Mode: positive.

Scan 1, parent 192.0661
57.0340, 14.9 C3H5O+ (C7H5NO2 lost) | 59.0496, 2.8 | 80.0497, 7.2 C5H6N+ (C5H4O3 lost) | 81.0337, 1.9 | 87.0443, 3.0 C4H7O2+ (C6H3NO lost) | 91.0543, 2.3 | 93.0700, 2.8 C7H9+ (C3HNO3 lost) | 100.0244, 2.9 | 105.0698, 3.0 C8H9+ (C2HNO3 lost) | 107.0857, 6.8 | 107.9599, 2.1 | 108.0445, 45.6 C6H6NO+ (C4H4O2 lost) | 110.0602, 1.9 | 119.0494, 18.5 C8H7O+ (C2H3NO2 lost) | 119.0857, 2.3 | 120.0812, 2.3 | 128.0196, 15.8 | 131.0858, 4.5 | 133.1016, 26.2 | 135.0442, 2.5 C8H7O2+ (C2H3NO lost) | 135.1171, 2.4 | 136.0397, 59.0 C7H6NO2+ (C3H4O lost) | 136.0760, 4.4 C8H10NO+ (C2O2 lost) | 137.0430, 2.2 | 142.9785, 3.7 | 146.0606, 9.2 C9H8NO+ (CH2O2 lost) | 147.1173, 10.1 | 148.0217, 2.7 | 154.0501, 8.3 C7H8NO3+ (C3H2 lost) | 164.0708, 9.6 C9H10NO2+ (CO lost) | 165.1276, 3.2 | 170.9731, 3.3 | 175.0758, 3.0 | 175.1118, 2.9 | 179.9742, 2.2 | 192.0659, 100.0 C10H10NO3+ (precursor)
What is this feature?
Composition C10H10NO3+; not identified further. Confidence 0.94. Retention 2.5 min.
Possible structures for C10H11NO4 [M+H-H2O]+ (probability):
- 2-hydroxy-5-(propanoylamino)benzoic acid, CCC(=O)Nc1ccc(O)c(C(=O)O)c1, p=0.35
- other, p=0.65

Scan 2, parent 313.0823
84.9598, 2.3 | 105.0418, 1.9 | 107.0492, 2.1 | 114.0915, 2.6 | 121.0646, 2.7 C8H9O+ (C8H4N2O4 lost) | 149.0599, 2.4 C9H9O2+ (C7H4N2O3 lost) | 156.0810, 2.9 C11H10N+ (C5H3NO5 lost) | 224.0883, 2.0 | 229.0980, 2.8 C13H13N2O2+ (C3O3 lost) | 248.9005, 2.9 | 249.0657, 3.0 C15H9N2O2+ (CH2O2 + H2O lost) | 267.0767, 47.5 C15H11N2O3+ (CH2O2 lost) | 268.0803, 8.3 | 285.0872, 55.6 C15H13N2O4+ (CO lost) | 286.0904, 9.8 | 295.0716, 53.3 C16H11N2O4+ (H2O lost) | 296.0751, 10.6 | 297.1119, 3.5 | 313.0822, 100.0 C16H13N2O5+ (precursor)
Annotation?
C16H13N2O5+; most likely C16H12N2O5 as [M+H]+. No structure assigned. Confidence 0.85. Retention 2.6 min.

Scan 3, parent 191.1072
67.0547, 7.6 C5H7+ (C7H8O2 lost) | 79.0545, 8.5 C6H7+ (C6H8O2 lost) | 81.0701, 3.9 | 87.0442, 3.7 | 91.0544, 7.2 C7H7+ (C5H8O2 lost) | 93.0700, 14.9 C7H9+ (C5H6O2 lost) | 95.0491, 3.0 | 99.0445, 3.3 | 99.9495, 2.6 | 105.0702, 7.3 C8H9+ (C4H6O2 lost) | 105.9630, 4.0 | 107.0493, 6.0 C7H7O+ (C5H8O lost) | 107.0857, 12.0 C8H11+ (C4H4O2 lost) | 110.0088, 3.1 | 117.0703, 3.5 | 119.0495, 22.2 C8H7O+ (C4H8O lost) | 119.0858, 22.2 C9H11+ (C3H4O2 lost) | 120.0445, 11.1 | 121.1013, 6.2 C9H13+ (C3H2O2 lost) | 128.0196, 31.4 | 131.0859, 32.8 C10H11+ (C2H4O2 lost) | 132.0894, 5.4 | 133.1016, 15.5 C10H13+ (C2H2O2 lost) | 135.1172, 35.6 C10H15+ (C2O2 lost) | 145.0653, 5.0 C10H9O+ (C2H6O lost) | 145.1016, 28.7 C11H13+ (CH2O2 lost) | 146.0604, 23.5 | 146.1049, 3.5 | 147.0807, 4.6 C10H11O+ (C2H4O lost) | 147.1173, 3.5 | 149.0963, 24.0 C10H13O+ (C2H2O lost) | 163.1119, 100.0 C11H15O+ (CO lost) | 164.1155, 11.7 | 173.0966, 10.7 C12H13O+ (H2O lost) | 174.0917, 3.4 | 191.1072, 31.9 C12H15O2+ (precursor)
Best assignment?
Composition C12H15O2+; not identified further. Confidence 0.99. Retention 2.6 min.

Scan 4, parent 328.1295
89.0598, 5.5 | 99.0441, 11.0 C5H7O2+ | 120.0447, 100.0 C7H6NO+ | 121.0480, 6.8 | 166.0503, 15.8 C8H8NO3+ (C9H10N2O lost) | 172.1052, 3.9 | 178.0326, 12.8 | 180.0662, 3.9 | 191.0819, 7.1 C10H11N2O2+ (C7H7NO2 lost) | 210.1129, 5.5 | 234.2883, 4.0 | 247.9797, 3.6 | 270.7379, 3.4 | 321.6952, 4.5
Identity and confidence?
C17H18N3O4+; most likely C17H17N3O4 as [M+H]+. No structure assigned. Confidence 0.74. Retention 2.6 min.

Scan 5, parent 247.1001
230.0733, 100.0 C14H13ClN+ (NH3 lost) | 231.0767, 15.9 | 232.0703, 18.1 | 247.0996, 2.3 C14H16ClN2+ (precursor)
What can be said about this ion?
C14H16ClN2+; most likely C14H15ClN2 as [M+H]+. No structure assigned. Confidence 0.91. Retention 2.6 min.
Possible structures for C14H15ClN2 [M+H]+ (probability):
- Didesmethylchlorpheniramine, NCCC(c1ccc(Cl)cc1)c1ccccn1, p=0.48
- other, p=0.52

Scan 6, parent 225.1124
79.0544, 2.9 | 81.0700, 2.5 | 90.9767, 5.7 | 91.0543, 12.2 C7H7+ (C5H10O4 lost) | 100.1122, 9.3 | 105.0701, 3.5 | 107.0857, 4.7 C8H11+ (C4H6O4 lost) | 114.0374, 2.5 | 117.0701, 8.3 C9H9+ (C3H8O4 lost) | 119.0859, 100.0 C9H11+ (C3H6O4 lost) | 120.0892, 9.3 | 121.1015, 6.5 C9H13+ (C3H4O4 lost) | 125.0602, 5.8 C7H9O2+ (C5H8O2 lost) | 133.1016, 20.1 C10H13+ (C2H4O4 lost) | 134.1049, 2.8 | 137.0966, 24.4 C9H13O+ (C3H4O3 lost) | 138.0999, 3.2 | 143.0858, 2.9 | 145.1016, 2.8 | 147.0807, 6.5 C10H11O+ (C2H6O3 lost) | 149.0963, 5.7 C10H13O+ (C2H4O3 lost) | 151.1119, 2.7 | 161.0963, 31.5 C11H13O+ (CH2O2 + H2O lost) | 162.0994, 5.5 | 163.1118, 3.3 | 164.1074, 9.1 | 165.0914, 27.8 C10H13O2+ (C2H4O2 lost) | 166.0948, 3.9 | 167.1071, 5.0 C10H15O2+ (C2H2O2 lost) | 179.1070, 44.1 C11H15O2+ (CH2O2 lost) | 180.1023, 3.0 | 180.1104, 4.2 | 182.1182, 5.5 | 189.0915, 7.3 C12H13O2+ (2 H2O lost) | 191.1072, 3.9 | 207.1021, 6.3 C12H15O3+ (H2O lost)
What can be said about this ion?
Composition C12H17O4+; not identified further. Confidence 1.00. Retention 2.7 min.

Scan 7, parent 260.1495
91.0544, 2.6 | 91.8889, 3.5 | 107.0857, 3.1 | 117.0703, 2.5 | 119.0858, 35.8 C9H11+ (C3H11NO5 lost) | 120.0891, 5.1 | 121.1014, 12.8 C9H13+ (C3H9NO5 lost) | 125.0603, 3.6 | 133.1015, 7.5 C10H13+ (C2H9NO5 lost) | 137.0965, 9.1 C9H13O+ (C3H9NO4 lost) | 147.0809, 5.8 C10H11O+ (C2H11NO4 lost) | 161.0962, 21.1 C11H13O+ (CH9NO4 lost) | 162.0997, 3.7 | 163.1119, 6.0 C11H15O+ (CH7NO4 lost) | 165.0912, 56.9 C10H13O2+ (C2H9NO3 lost) | 166.0946, 6.4 | 179.1069, 100.0 C11H15O2+ (CH7NO3 lost) | 180.1104, 11.6 | 181.1225, 3.9 | 189.0915, 16.6 C12H13O2+ (H9NO3 lost) | 191.1072, 4.0 | 207.1020, 29.9 C12H15O3+ (2 H2O + NH3 lost) | 208.1055, 5.2 | 209.1175, 2.1 | 225.1122, 47.9 C12H17O4+ (H2O + NH3 lost) | 226.1157, 7.2 | 227.1282, 5.9 | 243.1229, 22.0 C12H19O5+ (NH3 lost) | 244.1267, 3.7
What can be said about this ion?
Composition C12H22NO5+; not identified further. Confidence 1.00. Retention 2.7 min.

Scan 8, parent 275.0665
55.0183, 2.7 C3H3O+ | 85.0650, 3.2 | 91.8894, 4.5 | 120.1224, 3.0 | 121.0645, 2.7 | 125.0966, 3.3 | 201.0667, 15.5 C11H9N2O2+ (C2H2O3 lost) | 203.0458, 13.0 C10H7N2O3+ (C3H4O2 lost) | 214.0502, 8.2 C12H8NO3+ (CH3NO2 lost) | 229.0607, 17.3 C12H9N2O3+ (CH2O2 lost) | 229.0972, 7.6 | 230.0667, 3.2 | 257.0562, 27.6 C13H9N2O4+ (H2O lost) | 258.0587, 7.4 | 259.0717, 6.5 | 275.0665, 100.0 C13H11N2O5+ (precursor)
Which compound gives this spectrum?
C13H11N2O5+; most likely C13H10N2O5 as [M+H]+. No structure assigned. Confidence 0.71. Retention 2.7 min.

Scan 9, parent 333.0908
84.0808, 3.1 | 89.0599, 3.9 | 108.0446, 8.0 C6H6NO+ | 109.0525, 71.8 C6H7NO+• | 110.0558, 4.9 | 110.0602, 3.2 | 120.0813, 2.9 | 123.0442, 2.7 | 140.0169, 100.0 C6H6NOS+ (C10H11NO3 lost) | 141.0204, 5.3 | 142.0128, 3.3 | 149.0600, 4.7 C9H9O2+ (C7H8N2O2S lost) | 150.0553, 2.7 | 151.0636, 2.8 | 152.0711, 4.8 C8H10NO2+ (C8H7NO2S lost) | 182.0275, 11.4 C8H8NO2S+ (C8H9NO2 lost) | 193.0867, 2.1 | 232.0430, 3.1 | 249.0698, 6.4 C12H13N2O2S+ (C4H4O2 lost) | 263.1058, 2.2 | 291.0801, 77.5 C14H15N2O3S+ (C2H2O lost) | 292.0831, 13.6 | 314.1391, 2.4 | 315.0797, 18.2 C16H15N2O3S+ (H2O lost) | 316.0824, 4.5 | 333.0918, 4.6 C16H17N2O4S+ (precursor)
What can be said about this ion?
Composition C16H17N2O4S+; not identified further. Class: Thioethers. Confidence 1.00. Retention 2.7 min.

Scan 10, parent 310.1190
91.8896, 1.0 | 108.0446, 3.9 C6H6NO+ | 130.0655, 14.5 C9H8N+ (C8H8N2O3 lost) | 131.0688, 2.0 | 136.0398, 5.0 C7H6NO2+ (C10H10N2O lost) | 139.0391, 1.2 | 292.1082, 40.1 C17H14N3O2+ (H2O lost) | 293.1119, 9.3 | 310.1189, 100.0 C17H16N3O3+ (precursor)
Identity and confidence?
C17H16N3O3+; most likely C17H15N3O3 as [M+H]+. No structure assigned. Confidence 0.77. Retention 2.8 min.

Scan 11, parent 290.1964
50.9040, 4.6 | 62.0605, 16.2 C2H8NO+ | 72.0126, 5.9 | 85.0285, 5.5 C4H5O2+ | 86.8711, 6.0 | 91.8904, 5.5 | 95.0856, 8.3 C7H11+ (C7H17NO5 lost) | 107.0859, 6.0 C8H11+ (C6H17NO5 lost) | 109.0286, 6.3 C6H5O2+ (C8H23NO3 lost) | 109.0651, 9.4 C7H9O+ (C7H19NO4 lost) | 109.9337, 5.3 | 111.0807, 5.5 C7H11O+ (C7H17NO4 lost) | 118.0654, 100.0 C8H8N+ (C6H20O5 lost) | 119.0689, 14.2 | 127.0395, 11.7 C6H7O3+ (C8H21NO2 lost) | 130.0656, 10.9 C9H8N+ (C5H20O5 lost) | 131.0160, 6.5 | 133.1018, 6.3 C10H13+ (C4H15NO5 lost) | 137.0239, 17.5 C7H5O3+ (C7H23NO2 lost) | 143.1909, 5.7 | 155.0342, 23.9 C7H7O4+ (C7H21NO lost) | 227.1645, 6.2 C13H23O3+ (CH5NO2 lost) | 236.1647, 8.8 C14H22NO2+ (3 H2O lost) | 254.1750, 44.0 C14H24NO3+ (2 H2O lost) | 272.1859, 21.8 C14H26NO4+ (H2O lost)
Identity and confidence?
C14H28NO5+; most likely C14H27NO5 as [M+H]+. No structure assigned. Confidence 0.76. Retention 2.8 min.

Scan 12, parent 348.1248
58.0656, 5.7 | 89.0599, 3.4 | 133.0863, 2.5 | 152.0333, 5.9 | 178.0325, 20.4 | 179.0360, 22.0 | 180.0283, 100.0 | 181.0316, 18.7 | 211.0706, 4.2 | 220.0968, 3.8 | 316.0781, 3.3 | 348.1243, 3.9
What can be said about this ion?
Not annotated. Retention 2.8 min.

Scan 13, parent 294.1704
72.0811, 68.2 C4H10N+ | 84.0809, 5.0 C5H10N+ | 90.9767, 7.0 | 91.8887, 2.3 | 95.0854, 2.0 | 102.0912, 9.3 C5H12NO+ (C11H12O3 lost) | 114.0916, 100.0 C6H12NO+ (C10H12O3 lost) | 115.0949, 4.8 | 123.0443, 5.3 C7H7O2+ (C9H17NO2 lost) | 142.0867, 24.3 C7H12NO2+ (C9H12O2 lost) | 166.0504, 6.5 C8H8NO3+ (C8H16O lost) | 214.7520, 2.0 | 267.2773, 2.9 | 294.1700, 6.0 C16H24NO4+ (precursor)
What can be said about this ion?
Composition C16H24NO4+; not identified further. Confidence 0.99. Retention 2.8 min.

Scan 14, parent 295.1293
72.0811, 55.2 C4H10N+ | 78.0766, 6.5 | 89.0597, 6.5 C4H9O2+ | 90.9768, 24.0 | 91.8889, 13.8 | 114.0916, 100.0 C6H12NO+ (C8H7NO4 lost) | 115.0952, 11.0 | 123.0444, 9.0 C7H7O2+ (C7H12N2O3 lost) | 131.0646, 5.7 | 142.0867, 21.3 C7H12NO2+ (C7H7NO3 lost) | 142.8694, 6.8 | 143.0900, 6.9 | 146.0928, 6.7 | 149.0600, 13.9 C9H9O2+ (C5H10N2O3 lost) | 191.0707, 6.7 C11H11O3+ (C3H8N2O2 lost) | 251.1071, 17.7 | 291.0722, 6.4
What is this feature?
C14H19N2O5+; most likely C14H18N2O5 as [M+H]+. No structure assigned. Confidence 0.94. Retention 2.9 min.
Possible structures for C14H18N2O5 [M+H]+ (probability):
- CC(=O)NC(C(=O)Nc1ccc(O)c(C(=O)O)c1)C(C)C, p=0.10
- other, p=0.90

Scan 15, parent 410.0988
178.0503, 2.6 C9H8NO3+ | 229.0611, 2.0 | 239.0452, 3.7 C13H7N2O3+ (C7H9NO4 lost) | 318.0873, 2.0 | 320.0667, 3.6 C17H10N3O4+ (C3H6O3 lost) | 329.0561, 1.4 | 330.0881, 3.7 C19H12N3O3+ (CH4O4 lost) | 331.0715, 4.6 C19H11N2O4+ (CH5NO3 lost) | 338.0771, 1.4 | 346.0816, 3.9 | 347.0867, 1.4 | 374.0774, 30.0 C20H12N3O5+ (2 H2O lost) | 374.1018, 1.2 | 375.0807, 6.8 | 392.0880, 59.2 C20H14N3O6+ (H2O lost) | 393.0914, 16.0 | 394.0952, 1.8 | 410.0986, 100.0 C20H16N3O7+ (precursor)
What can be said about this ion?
C20H16N3O7+; most likely C20H15N3O7 as [M+H]+. No structure assigned. Confidence 0.96. Retention 2.9 min.

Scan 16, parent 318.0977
123.0443, 100.0 C7H7O2+ (C9H9NO4 lost) | 124.0477, 7.5 | 136.0398, 22.8 C7H6NO2+ (C9H10O4 lost) | 137.0432, 2.2 | 137.0602, 4.1 C8H9O2+ (C8H7NO4 lost) | 154.0501, 20.5 C7H8NO3+ (C9H8O3 lost) | 165.0549, 32.1 C9H9O3+ (C7H7NO3 lost) | 166.0583, 3.0 | 178.0502, 2.3 | 300.0871, 4.4 C16H14NO5+ (H2O lost) | 301.0810, 2.2 | 318.0977, 5.6 C16H16NO6+ (precursor)
What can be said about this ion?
C16H16NO6+; most likely C16H15NO6 as [M+H]+. No structure assigned. Class: Benzene and substituted derivatives. Confidence 0.99. Retention 2.9 min.
Possible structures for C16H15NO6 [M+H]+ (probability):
- O=C(CCc1ccc(O)c(O)c1)Nc1ccc(O)cc1C(=O)O, p=0.29
- other, p=0.71

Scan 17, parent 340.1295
57.0340, 2.4 C3H5O+ | 73.0289, 2.7 C3H5O2+ | 80.0549, 2.7 | 84.0809, 3.7 C5H10N+ | 87.0441, 4.3 C4H7O2+ | 89.0597, 13.0 | 91.8880, 3.5 | 91.8904, 3.0 | 101.0598, 11.6 C5H9O2+ | 117.0769, 3.0 | 121.0654, 3.3 C8H9O+ | 133.0860, 5.7 | 133.1014, 2.9 C10H13+ | 136.0398, 3.9 C7H6NO2+ | 137.0601, 3.0 C8H9O2+ | 159.1357, 2.7 | 160.0758, 16.8 C10H10NO+ (C8H8N2O3 lost) | 164.0708, 9.5 C9H10NO2+ (C9H8N2O2 lost) | 177.1125, 3.0 | 182.0817, 10.5 C9H12NO3+ (C9H6N2O lost) | 183.9794, 2.5 | 261.2419, 3.2 | 262.1935, 3.0 | 277.0598, 2.3 | 322.1190, 44.9 C18H16N3O3+ (H2O lost) | 323.1216, 7.3 | 340.1296, 100.0 C18H18N3O4+ (precursor)
Annotation?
C18H18N3O4+; most likely C18H17N3O4 as [M+H]+. No structure assigned. Confidence 0.84. Retention 2.9 min.

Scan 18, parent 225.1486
55.0548, 3.7 | 69.0339, 17.0 C4H5O+ (C9H16O2 lost) | 69.0702, 30.3 C5H9+ (C8H12O3 lost) | 73.0652, 6.2 C4H9O+ (C9H12O2 lost) | 81.0701, 8.6 C6H9+ (C7H12O3 lost) | 90.9767, 11.9 | 93.0700, 9.0 C7H9+ (C6H12O3 lost) | 95.0492, 8.8 C6H7O+ (C7H14O2 lost) | 95.0856, 11.9 C7H11+ (C6H10O3 lost) | 97.0649, 39.2 C6H9O+ (C7H12O2 lost) | 98.0681, 3.7 | 100.1122, 6.2 | 105.0701, 6.8 C8H9+ (C5H12O3 lost) | 107.0857, 19.3 C8H11+ (C5H10O3 lost) | 109.0650, 8.1 C7H9O+ (C6H12O2 lost) | 111.0807, 100.0 C7H11O+ (C6H10O2 lost) | 112.0840, 7.4 | 115.0756, 36.2 C6H11O2+ (C7H10O lost) | 116.0790, 3.1 | 119.0859, 8.0 C9H11+ (C4H10O3 lost) | 121.1015, 14.6 C9H13+ (C4H8O3 lost) | 123.0807, 13.6 C8H11O+ (C5H10O2 lost) | 123.1171, 11.9 C9H15+ (C4H6O3 lost) | 135.0808, 3.9 | 135.1171, 4.6 C10H15+ (C3H6O3 lost) | 137.0966, 3.5 | 137.1329, 5.5 C10H17+ (C3H4O3 lost) | 147.1172, 24.4 C11H15+ (C2H6O3 lost) | 148.1205, 3.3 | 149.0964, 7.1 C10H13O+ (C3H8O2 lost) | 161.1328, 6.1 C12H17+ (CH2O2 + H2O lost) | 165.1277, 76.6 C11H17O+ (C2H4O2 lost) | 166.1310, 9.2 | 189.1278, 5.0 C13H17O+ (2 H2O lost) | 207.1384, 11.4 C13H19O2+ (H2O lost) | 225.1487, 84.0 C13H21O3+ (precursor)
Best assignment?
Composition C13H21O3+; not identified further. Confidence 0.99. Retention 3.1 min.

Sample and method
Organism or sample type: Homo sapiens
Acquired on: Q Exactive
Preparation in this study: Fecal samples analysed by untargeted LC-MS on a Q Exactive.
Clinical group: inflammatory bowel disease
Material: feces
Data set: IBD Stool Samples Metabolomics
Tags: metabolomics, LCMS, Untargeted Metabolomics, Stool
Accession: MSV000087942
